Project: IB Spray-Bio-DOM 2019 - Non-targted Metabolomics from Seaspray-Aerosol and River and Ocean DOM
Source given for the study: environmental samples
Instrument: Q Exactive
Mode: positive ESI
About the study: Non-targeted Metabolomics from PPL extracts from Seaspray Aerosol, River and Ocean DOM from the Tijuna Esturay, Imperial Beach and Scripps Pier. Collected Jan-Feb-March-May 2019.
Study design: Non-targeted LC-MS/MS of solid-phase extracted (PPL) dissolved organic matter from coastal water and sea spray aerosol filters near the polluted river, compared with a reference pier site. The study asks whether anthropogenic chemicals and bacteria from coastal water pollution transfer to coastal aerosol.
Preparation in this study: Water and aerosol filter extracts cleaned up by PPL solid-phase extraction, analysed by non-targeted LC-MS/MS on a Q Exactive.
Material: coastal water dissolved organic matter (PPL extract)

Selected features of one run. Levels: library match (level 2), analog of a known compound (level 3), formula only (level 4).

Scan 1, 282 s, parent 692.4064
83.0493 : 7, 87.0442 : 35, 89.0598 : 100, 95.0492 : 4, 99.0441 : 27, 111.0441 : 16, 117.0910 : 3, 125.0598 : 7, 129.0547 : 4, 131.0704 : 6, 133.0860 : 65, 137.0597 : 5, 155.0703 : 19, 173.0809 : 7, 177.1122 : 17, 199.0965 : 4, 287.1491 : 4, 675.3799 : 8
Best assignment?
Ion C30H62NO16+, likely [M+NH4]+ of C30H58O16; structure open.
Peak assignments: m/z 675.3799 C30H59O16+ (loss of NH3) | m/z 199.0965 C10H15O4+ | m/z 177.1122 C8H17O4+ | m/z 173.0809 C8H13O4+ | m/z 155.0703 C8H11O3+ | m/z 137.0597 C8H9O2+ | m/z 131.0704 C6H11O3+ | m/z 129.0547 C6H9O3+ | m/z 125.0598 C7H9O2+ | m/z 111.0441 C6H7O2+ | m/z 99.0441 C5H7O2+ | m/z 89.0598 C4H9O2+ | m/z 87.0442 C4H7O2+ | m/z 83.0493 C5H7O+

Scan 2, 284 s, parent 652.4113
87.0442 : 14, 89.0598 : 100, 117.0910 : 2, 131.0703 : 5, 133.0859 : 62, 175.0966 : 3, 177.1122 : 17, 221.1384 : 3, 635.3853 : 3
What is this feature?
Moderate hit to HO-PEG14-OH, OCCOCCOCCOCCOCCOCCOCCOCCOCCOCCOCCOCCOCCOCCO; C28H58O15 as [M+NH4]+. The formula is firmer than the structure.
Peak assignments: m/z 635.3853 C28H59O15+ (loss of NH3) | m/z 221.1384 C10H21O5+ | m/z 177.1122 C8H17O4+ | m/z 175.0966 C8H15O4+ | m/z 131.0703 C6H11O3+ | m/z 117.0910 C6H13O2+ | m/z 89.0598 C4H9O2+ | m/z 87.0442 C4H7O2+

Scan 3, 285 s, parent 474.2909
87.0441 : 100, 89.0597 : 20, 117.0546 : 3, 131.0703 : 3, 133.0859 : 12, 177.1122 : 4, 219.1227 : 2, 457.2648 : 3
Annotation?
Ion C20H44NO11+, likely [M+NH4]+ of C20H40O11; structure open. Class: Organooxygen compounds.
Possible structures for C20H40O11 [M+NH4]+ (probability): 23% CC(=O)OCCOCCOCCOCCOCCOCCOCCOCCOCCO (in silico) | 77% other
Peak assignments: m/z 89.0597 C4H9O2+ | m/z 87.0441 C4H7O2+

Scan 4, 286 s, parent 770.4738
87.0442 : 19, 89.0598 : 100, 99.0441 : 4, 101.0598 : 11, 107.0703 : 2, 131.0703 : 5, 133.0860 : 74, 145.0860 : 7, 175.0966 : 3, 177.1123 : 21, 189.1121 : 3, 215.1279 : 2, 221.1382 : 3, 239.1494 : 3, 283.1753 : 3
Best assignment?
Ion C33H72NO18+, likely [M+NH4]+ of C33H68O18; structure open.
Possible structures for C33H68O18 [M+NH4]+ (probability): 13% OCCOCCOCCOCCOCCOCC(COCCOCCOCCOCCOCCO)OCCOCCOCCOCCOCCO | 87% other
Peak assignments: m/z 177.1123 C8H17O4+ | m/z 145.0860 C7H13O3+ | m/z 131.0703 C6H11O3+ | m/z 101.0598 C5H9O2+ | m/z 89.0598 C4H9O2+ | m/z 87.0442 C4H7O2+

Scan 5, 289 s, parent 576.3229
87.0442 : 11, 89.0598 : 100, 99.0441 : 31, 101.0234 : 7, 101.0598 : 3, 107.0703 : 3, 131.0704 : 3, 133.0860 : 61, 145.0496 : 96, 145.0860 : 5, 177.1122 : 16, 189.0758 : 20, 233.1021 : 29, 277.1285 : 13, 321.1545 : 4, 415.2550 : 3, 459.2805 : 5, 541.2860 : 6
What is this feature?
Ion C24H50NO14+, likely [M+NH4]+ of C24H46O14; structure open.
Possible structures for C24H46O14 [M+NH4]+ (probability): 16% O=C(O)CCC(=O)OCCOCCOCCOCCOCCOCCOCCOCCOCCOCCO (in silico) | 84% other
Peak assignments: m/z 541.2860 C24H45O13+ (loss of H2O + NH3) | m/z 459.2805 C20H43O11+ | m/z 277.1285 C12H21O7+ | m/z 233.1021 C10H17O6+ | m/z 189.0758 C8H13O5+ | m/z 177.1122 C8H17O4+ | m/z 145.0860 C7H13O3+ | m/z 145.0496 C6H9O4+ | m/z 101.0234 C4H5O3+ | m/z 99.0441 C5H7O2+ | m/z 89.0598 C4H9O2+ | m/z 87.0442 C4H7O2+

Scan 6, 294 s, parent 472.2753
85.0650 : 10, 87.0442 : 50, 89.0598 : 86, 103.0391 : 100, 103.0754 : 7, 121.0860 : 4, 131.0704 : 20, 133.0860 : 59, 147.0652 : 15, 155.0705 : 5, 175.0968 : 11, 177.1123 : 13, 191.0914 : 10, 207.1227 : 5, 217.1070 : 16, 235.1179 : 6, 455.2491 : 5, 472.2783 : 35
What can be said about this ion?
Ion C20H42NO11+, likely [M+NH4]+ of C20H38O11; structure open.
Peak assignments: m/z 472.2783 C20H42NO11+ precursor | m/z 455.2491 C20H39O11+ (loss of NH3) | m/z 235.1179 C10H19O6+ | m/z 217.1070 C10H17O5+ | m/z 207.1227 C9H19O5+ | m/z 191.0914 C8H15O5+ | m/z 177.1123 C8H17O4+ | m/z 175.0968 C8H15O4+ | m/z 155.0705 C8H11O3+ | m/z 147.0652 C6H11O4+ | m/z 131.0704 C6H11O3+ | m/z 121.0860 C5H13O3+ | m/z 103.0754 C5H11O2+ | m/z 103.0391 C4H7O3+ | m/z 89.0598 C4H9O2+ | m/z 87.0442 C4H7O2+ | m/z 85.0650 C5H9O+

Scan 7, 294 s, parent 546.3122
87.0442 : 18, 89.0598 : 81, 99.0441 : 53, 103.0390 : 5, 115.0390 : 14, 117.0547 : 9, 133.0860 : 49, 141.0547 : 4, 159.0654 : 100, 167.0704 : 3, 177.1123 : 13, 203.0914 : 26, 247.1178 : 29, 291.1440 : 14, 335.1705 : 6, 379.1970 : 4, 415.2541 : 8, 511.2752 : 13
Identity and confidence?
Ion C23H48NO13+, likely [M+NH4]+ of C23H44O13; structure open.
Possible structures for C23H44O13 [M+NH4]+ (probability): 12% O=C(O)CCCC(=O)OCCOCCOCCOCCOCCOCCOCCOCCOCCO (in silico) | 88% other
Peak assignments: m/z 511.2752 C23H43O12+ (loss of H2O + NH3) | m/z 415.2541 C18H39O10+ | m/z 291.1440 C13H23O7+ | m/z 247.1178 C11H19O6+ | m/z 203.0914 C9H15O5+ | m/z 177.1123 C8H17O4+ | m/z 159.0654 C7H11O4+ | m/z 117.0547 C5H9O3+ | m/z 115.0390 C5H7O3+ | m/z 103.0390 C4H7O3+ | m/z 99.0441 C5H7O2+ | m/z 89.0598 C4H9O2+ | m/z 87.0442 C4H7O2+

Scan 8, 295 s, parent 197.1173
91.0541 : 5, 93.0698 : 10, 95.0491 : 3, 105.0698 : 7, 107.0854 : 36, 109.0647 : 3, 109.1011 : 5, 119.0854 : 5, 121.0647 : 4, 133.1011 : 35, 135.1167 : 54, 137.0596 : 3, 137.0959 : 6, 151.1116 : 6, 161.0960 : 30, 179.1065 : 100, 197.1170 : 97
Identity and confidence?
[M+H]+ of Loliolide (C11H16O3); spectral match. CC1(C)CC(O)CC2(C)OC(=O)C=C12. Compound class: Benzofurans.
Peak assignments: m/z 197.1170 C11H17O3+ precursor | m/z 179.1065 C11H15O2+ (loss of H2O) | m/z 161.0960 C11H13O+ (loss of 2 H2O) | m/z 151.1116 C10H15O+ (loss of CH2O2) | m/z 137.0959 C9H13O+ (loss of C2H4O2) | m/z 137.0596 C8H9O2+ (loss of C3H8O) | m/z 135.1167 C10H15+ (loss of CH2O3) | m/z 121.0647 C8H9O+ (loss of C3H8O2) | m/z 119.0854 C9H11+ (loss of C2H6O3) | m/z 109.1011 C8H13+ (loss of C3H4O3) | m/z 109.0647 C7H9O+ (loss of C4H8O2) | m/z 107.0854 C8H11+ (loss of C3H6O3) | m/z 105.0698 C8H9+ (loss of C3H8O3) | m/z 95.0491 C6H7O+ | m/z 93.0698 C7H9+ | m/z 91.0541 C7H7+

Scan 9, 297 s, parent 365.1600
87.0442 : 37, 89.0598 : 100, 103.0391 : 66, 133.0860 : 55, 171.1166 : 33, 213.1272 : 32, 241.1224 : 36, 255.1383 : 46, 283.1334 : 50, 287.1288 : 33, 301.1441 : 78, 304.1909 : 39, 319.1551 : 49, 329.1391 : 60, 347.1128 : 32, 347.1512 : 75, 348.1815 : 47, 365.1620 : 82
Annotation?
Ion C19H25O7+, likely [M+H]+ of C19H24O7; structure open.
Peak assignments: m/z 365.1620 C19H25O7+ precursor | m/z 329.1391 C19H21O5+ (loss of 2 H2O) | m/z 319.1551 C18H23O5+ (loss of CH2O2) | m/z 301.1441 C18H21O4+ (loss of CH2O2 + H2O) | m/z 287.1288 C17H19O4+ (loss of C2H6O3) | m/z 283.1334 C18H19O3+ (loss of CH6O4) | m/z 255.1383 C17H19O2+ | m/z 241.1224 C16H17O2+ | m/z 213.1272 C15H17O+ | m/z 171.1166 C13H15+ | m/z 103.0391 C4H7O3+ | m/z 89.0598 C4H9O2+ | m/z 87.0442 C4H7O2+

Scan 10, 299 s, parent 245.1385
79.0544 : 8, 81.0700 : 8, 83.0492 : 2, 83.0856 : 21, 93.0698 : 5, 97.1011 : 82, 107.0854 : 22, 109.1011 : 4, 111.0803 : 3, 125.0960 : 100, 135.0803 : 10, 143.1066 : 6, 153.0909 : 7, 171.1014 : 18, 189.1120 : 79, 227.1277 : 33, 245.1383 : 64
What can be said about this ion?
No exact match. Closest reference: Diethyl 2-methyl-3-oxosuccinate, CCOC(=O)C(=O)C(C)C(=O)OCC ([M+H]+ 203.0914), shifted by +42.0470 (+C3H6). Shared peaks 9, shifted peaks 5. That gives C12H20O5 ([M+H]+). The link is tentative.
Peak assignments: m/z 245.1383 C12H21O5+ precursor | m/z 189.1120 C9H17O4+ (loss of C3H4O) | m/z 171.1014 C9H15O3+ (loss of C3H6O2) | m/z 153.0909 C9H13O2+ (loss of C3H8O3) | m/z 135.0803 C9H11O+ | m/z 125.0960 C8H13O+ | m/z 111.0803 C7H11O+ | m/z 109.1011 C8H13+ | m/z 107.0854 C8H11+ | m/z 97.1011 C7H13+ | m/z 93.0698 C7H9+ | m/z 83.0856 C6H11+ | m/z 81.0700 C6H9+ | m/z 79.0544 C6H7+

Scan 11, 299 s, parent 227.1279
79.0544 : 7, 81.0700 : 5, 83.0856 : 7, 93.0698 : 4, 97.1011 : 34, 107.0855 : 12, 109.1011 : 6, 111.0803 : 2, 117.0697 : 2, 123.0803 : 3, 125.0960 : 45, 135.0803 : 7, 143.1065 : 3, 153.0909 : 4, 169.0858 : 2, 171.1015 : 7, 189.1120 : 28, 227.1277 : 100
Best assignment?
The ion is C12H19O4+.
Peak assignments: m/z 227.1277 C12H19O4+ precursor | m/z 189.1120 C9H17O4+ (loss of C3H2) | m/z 171.1015 C9H15O3+ (loss of C3H4O) | m/z 153.0909 C9H13O2+ (loss of C3H6O2) | m/z 143.1065 C8H15O2+ (loss of C4H4O2) | m/z 135.0803 C9H11O+ (loss of C3H8O3) | m/z 125.0960 C8H13O+ | m/z 123.0803 C8H11O+ | m/z 117.0697 C9H9+ | m/z 109.1011 C8H13+ | m/z 107.0855 C8H11+ | m/z 97.1011 C7H13+ | m/z 93.0698 C7H9+ | m/z 83.0856 C6H11+ | m/z 81.0700 C6H9+ | m/z 79.0544 C6H7+

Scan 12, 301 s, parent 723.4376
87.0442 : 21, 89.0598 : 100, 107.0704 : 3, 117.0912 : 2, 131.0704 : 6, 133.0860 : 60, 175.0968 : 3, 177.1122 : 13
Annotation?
[M+H]+ of C32H66O17: HO-PEG16-OH, OCCOCCOCCOCCOCCOCCOCCOCCOCCOCCOCCOCCOCCOCCOCCOCCO. Class: Organooxygen compounds.
Possible structures for C32H66O17 [M+H]+ (probability): 95% HO-PEG16-OH, OCCOCCOCCOCCOCCOCCOCCOCCOCCOCCOCCOCCOCCOCCOCCOCCO | 5% other
Peak assignments: m/z 177.1122 C8H17O4+ (*CCOCCOCCOCCO) | m/z 131.0704 C6H11O3+ | m/z 89.0598 C4H9O2+ (*CCOCCO) | m/z 87.0442 C4H7O2+

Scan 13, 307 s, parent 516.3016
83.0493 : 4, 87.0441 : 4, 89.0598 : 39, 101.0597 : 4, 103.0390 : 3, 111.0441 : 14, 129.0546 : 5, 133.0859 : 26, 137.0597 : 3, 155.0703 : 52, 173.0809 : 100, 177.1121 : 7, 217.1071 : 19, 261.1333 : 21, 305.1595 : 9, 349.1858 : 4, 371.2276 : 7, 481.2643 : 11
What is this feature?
Ion C22H46NO12+, likely [M+NH4]+ of C22H42O12; structure open.
Possible structures for C22H42O12 [M+NH4]+ (probability): 30% O=C(O)CCCCC(=O)OCCOCCOCCOCCOCCOCCOCCOCCO | 70% other
Peak assignments: m/z 481.2643 C22H41O11+ (loss of H2O + NH3) | m/z 371.2276 C16H35O9+ | m/z 261.1333 C12H21O6+ | m/z 217.1071 C10H17O5+ | m/z 177.1121 C8H17O4+ | m/z 173.0809 C8H13O4+ | m/z 155.0703 C8H11O3+ | m/z 129.0546 C6H9O3+ | m/z 111.0441 C6H7O2+ | m/z 101.0597 C5H9O2+ | m/z 89.0598 C4H9O2+ | m/z 87.0441 C4H7O2+ | m/z 83.0493 C5H7O+

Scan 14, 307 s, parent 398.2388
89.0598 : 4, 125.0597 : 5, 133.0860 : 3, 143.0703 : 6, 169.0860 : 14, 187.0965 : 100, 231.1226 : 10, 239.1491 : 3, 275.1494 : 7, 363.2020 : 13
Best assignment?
Ion C17H36NO9+, likely [M+NH4]+ of C17H32O9; structure open.
Possible structures for C17H32O9 [M+NH4]+ (probability): 16% O=C(O)CCCCCC(=O)OCCOCCOCCOCCOCCO (in silico) | 84% other
Peak assignments: m/z 363.2020 C17H31O8+ (loss of H2O + NH3) | m/z 187.0965 C9H15O4+ | m/z 169.0860 C9H13O3+ | m/z 143.0703 C7H11O3+ | m/z 125.0597 C7H9O2+ | m/z 89.0598 C4H9O2+

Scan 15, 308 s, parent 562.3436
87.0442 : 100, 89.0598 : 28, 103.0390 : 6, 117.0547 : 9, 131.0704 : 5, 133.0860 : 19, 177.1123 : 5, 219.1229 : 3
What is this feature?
Ion C24H52NO13+, likely [M+NH4]+ of C24H48O13; structure open. Class: Organooxygen compounds.
Possible structures for C24H48O13 [M+NH4]+ (probability): 22% CC(=O)OCCOCCOCCOCCOCCOCCOCCOCCOCCOCCOCCO (in silico) | 78% other
Peak assignments: m/z 177.1123 C8H17O4+ | m/z 131.0704 C6H11O3+ | m/z 117.0547 C5H9O3+ | m/z 103.0390 C4H7O3+ | m/z 89.0598 C4H9O2+ | m/z 87.0442 C4H7O2+

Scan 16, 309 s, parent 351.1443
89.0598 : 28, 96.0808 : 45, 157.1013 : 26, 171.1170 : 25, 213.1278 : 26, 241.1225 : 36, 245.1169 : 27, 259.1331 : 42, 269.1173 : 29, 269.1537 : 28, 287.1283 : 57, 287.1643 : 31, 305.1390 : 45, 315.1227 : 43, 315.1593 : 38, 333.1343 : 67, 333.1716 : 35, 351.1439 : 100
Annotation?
Ion C18H23O7+, likely [M+H]+ of C18H22O7; structure open.
Possible structures for C18H22O7 [M+H]+ (probability): 15% CCc1oc(=O)cc2c1CC1OC(=O)C3(C)C(O)C(O)C(O)C2(C)C13 | 11% CC(C)c1oc(=O)cc2c1C(O)C1OC(=O)C3CC(O)C(O)C2(C)C31 | 6% CC1C(=O)OC2CC34C5CC(C(C)(C)C)C3C(=O)OC4(C(=O)O5)C21O | 5% CC(C)C1OC(=O)C2=C1C(O)C1OC(=O)C3(C)C(O)C4OC4C2(C)C13 | 63% other
Peak assignments: m/z 351.1439 C18H23O7+ precursor | m/z 333.1343 C18H21O6+ (loss of H2O) | m/z 315.1227 C18H19O5+ (loss of 2 H2O) | m/z 305.1390 C17H21O5+ (loss of CH2O2) | m/z 287.1283 C17H19O4+ (loss of CH2O2 + H2O) | m/z 269.1173 C17H17O3+ (loss of CH6O4) | m/z 259.1331 C16H19O3+ (loss of C2H4O4) | m/z 245.1169 C15H17O3+ | m/z 241.1225 C16H17O2+ | m/z 213.1278 C15H17O+ | m/z 171.1170 C13H15+ | m/z 157.1013 C12H13+ | m/z 89.0598 C4H9O2+

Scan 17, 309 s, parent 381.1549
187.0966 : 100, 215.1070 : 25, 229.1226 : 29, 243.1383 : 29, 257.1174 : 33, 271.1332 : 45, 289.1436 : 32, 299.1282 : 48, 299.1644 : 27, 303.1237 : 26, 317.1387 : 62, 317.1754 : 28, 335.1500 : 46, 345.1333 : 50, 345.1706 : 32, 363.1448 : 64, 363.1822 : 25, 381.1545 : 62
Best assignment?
Ion C19H25O8+, likely [M+H]+ of C19H24O8; structure open.
Peak assignments: m/z 381.1545 C19H25O8+ precursor | m/z 363.1448 C19H23O7+ (loss of H2O) | m/z 345.1333 C19H21O6+ (loss of 2 H2O) | m/z 335.1500 C18H23O6+ (loss of CH2O2) | m/z 317.1387 C18H21O5+ (loss of CH2O2 + H2O) | m/z 303.1237 C17H19O5+ (loss of C2H6O3) | m/z 299.1282 C18H19O4+ (loss of CH6O4) | m/z 289.1436 C17H21O4+ (loss of C2H4O4) | m/z 271.1332 C17H19O3+ | m/z 257.1174 C16H17O3+ | m/z 243.1383 C16H19O2+ | m/z 229.1226 C15H17O2+ | m/z 215.1070 C14H15O2+ | m/z 187.0966 C9H15O4+

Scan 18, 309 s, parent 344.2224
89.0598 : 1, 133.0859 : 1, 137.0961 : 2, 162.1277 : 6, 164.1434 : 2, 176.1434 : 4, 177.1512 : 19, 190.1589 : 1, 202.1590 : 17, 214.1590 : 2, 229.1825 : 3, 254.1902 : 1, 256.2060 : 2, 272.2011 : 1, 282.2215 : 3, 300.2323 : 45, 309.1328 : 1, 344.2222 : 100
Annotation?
Ion C21H30NO3+, likely [M+H]+ of C21H29NO3; structure open. Class: Pyridines and derivatives.
Possible structures for C21H29NO3 [M+H]+ (probability): 30% CCc1cc(CCC2(C3CCCC3)CC(=O)CC(=O)O2)cc(CC)n1 | 70% other
Peak assignments: m/z 344.2222 C21H30NO3+ precursor | m/z 300.2323 C20H30NO+ (loss of CO2) | m/z 282.2215 C20H28N+ (loss of CH2O3) | m/z 256.2060 C18H26N+ (loss of C3H4O3) | m/z 214.1590 C15H20N+ | m/z 202.1590 C14H20N+ | m/z 177.1512 C12H19N+• | m/z 176.1434 C12H18N+ | m/z 164.1434 C11H18N+ | m/z 162.1277 C11H16N+ | m/z 137.0961 C9H13O+

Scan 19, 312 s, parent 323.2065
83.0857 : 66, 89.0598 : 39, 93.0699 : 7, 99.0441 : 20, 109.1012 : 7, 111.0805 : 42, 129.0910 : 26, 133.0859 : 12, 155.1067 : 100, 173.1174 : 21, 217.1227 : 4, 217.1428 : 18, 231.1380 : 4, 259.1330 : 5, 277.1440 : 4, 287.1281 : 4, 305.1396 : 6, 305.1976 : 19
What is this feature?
Ion C15H31O7+, likely [M+H]+ of C15H30O7; structure open.
Peak assignments: m/z 217.1428 C11H21O4+ | m/z 173.1174 C9H17O3+ | m/z 155.1067 C9H15O2+ | m/z 129.0910 C7H13O2+ | m/z 111.0805 C7H11O+ | m/z 109.1012 C8H13+ | m/z 99.0441 C5H7O2+ | m/z 93.0699 C7H9+ | m/z 89.0598 C4H9O2+ | m/z 83.0857 C6H11+

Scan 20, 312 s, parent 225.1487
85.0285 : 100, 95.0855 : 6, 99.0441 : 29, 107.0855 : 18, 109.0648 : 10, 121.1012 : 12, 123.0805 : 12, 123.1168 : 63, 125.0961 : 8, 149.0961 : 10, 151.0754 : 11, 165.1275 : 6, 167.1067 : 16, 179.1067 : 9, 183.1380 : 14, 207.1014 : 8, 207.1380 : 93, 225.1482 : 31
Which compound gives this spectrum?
The ion is C13H21O3+.
Peak assignments: m/z 225.1482 C13H21O3+ precursor | m/z 207.1380 C13H19O2+ (loss of H2O) | m/z 183.1380 C11H19O2+ (loss of C2H2O) | m/z 179.1067 C11H15O2+ (loss of C2H6O) | m/z 167.1067 C10H15O2+ (loss of C3H6O) | m/z 165.1275 C11H17O+ (loss of C2H4O2) | m/z 151.0754 C9H11O2+ (loss of C4H10O) | m/z 149.0961 C10H13O+ (loss of C3H8O2) | m/z 125.0961 C8H13O+ | m/z 123.1168 C9H15+ | m/z 123.0805 C8H11O+ | m/z 121.1012 C9H13+ | m/z 109.0648 C7H9O+ | m/z 107.0855 C8H11+ | m/z 99.0441 C5H7O2+ | m/z 95.0855 C7H11+ | m/z 85.0285 C4H5O2+
